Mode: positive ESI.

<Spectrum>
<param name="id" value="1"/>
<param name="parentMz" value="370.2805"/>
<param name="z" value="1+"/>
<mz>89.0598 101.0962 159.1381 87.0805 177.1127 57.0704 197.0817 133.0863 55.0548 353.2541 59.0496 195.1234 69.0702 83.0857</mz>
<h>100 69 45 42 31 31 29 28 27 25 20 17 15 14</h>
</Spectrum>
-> C17H40NO7+; most likely C17H36O7 as [M+NH4]+. No structure assigned. RT 3.6 min.
Annotated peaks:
- 353.2541 C17H37O7+ (loss of NH3)
- 195.1234 C8H19O5+ (loss of C9H21NO2)
- 177.1127 C8H17O4+ (loss of C9H23NO3)
- 159.1381 C9H19O2+
- 133.0863 C6H13O3+
- 101.0962 C6H13O+
- 89.0598 C4H9O2+
- 87.0805 C5H11O+
- 83.0857 C6H11+
- 69.0702 C5H9+
- 59.0496 C3H7O+
- 57.0704 C4H9+
- 55.0548 C4H7+

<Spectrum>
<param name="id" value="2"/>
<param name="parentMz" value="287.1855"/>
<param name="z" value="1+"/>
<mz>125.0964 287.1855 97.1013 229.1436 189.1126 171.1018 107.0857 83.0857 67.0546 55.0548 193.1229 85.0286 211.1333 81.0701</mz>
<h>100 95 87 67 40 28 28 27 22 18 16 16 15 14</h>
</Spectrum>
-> Tentative composition C15H27O5+. RT 3.6 min.
Annotated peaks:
- 287.1855 precursor
- 229.1436 C12H21O4+ (loss of C3H6O)
- 211.1333 C12H19O3+ (loss of C3H8O2)
- 193.1229 C12H17O2+ (loss of C3H10O3)
- 189.1126 C9H17O4+ (loss of C6H10O)
- 171.1018 C9H15O3+ (loss of C6H12O2)
- 125.0964 C8H13O+ (loss of C7H14O4)
- 107.0857 C8H11+ (loss of C7H16O5)
- 97.1013 C7H13+ (loss of C8H14O5)
- 85.0286 C4H5O2+
- 83.0857 C6H11+
- 81.0701 C6H9+
- 67.0546 C5H7+
- 55.0548 C4H7+

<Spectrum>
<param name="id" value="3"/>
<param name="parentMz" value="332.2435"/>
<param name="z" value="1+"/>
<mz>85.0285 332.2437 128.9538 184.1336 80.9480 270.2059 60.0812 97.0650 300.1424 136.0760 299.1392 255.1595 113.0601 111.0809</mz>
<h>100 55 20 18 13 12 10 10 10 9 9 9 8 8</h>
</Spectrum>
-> [M+H]+ of CAR 10:0;O, C17H33NO5 (rule-based lipid annotation). RT 3.5 min.
Annotated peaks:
- 332.2437 precursor
- 270.2059 C15H28NO3+ (loss of C2H6O2)
- 255.1595 C14H23O4+ (loss of C3H11NO)
- 184.1336 C10H18NO2+ (loss of C7H16O3)
- 136.0760 C8H10NO+ (loss of C9H24O4)
- 113.0601 C6H9O2+
- 111.0809 C7H11O+
- 97.0650 C6H9O+
- 85.0285 C4H5O2+
- 60.0812 C3H10N+

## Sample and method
Organism: Homo sapiens
Mass spectrometer: Q Exactive
Study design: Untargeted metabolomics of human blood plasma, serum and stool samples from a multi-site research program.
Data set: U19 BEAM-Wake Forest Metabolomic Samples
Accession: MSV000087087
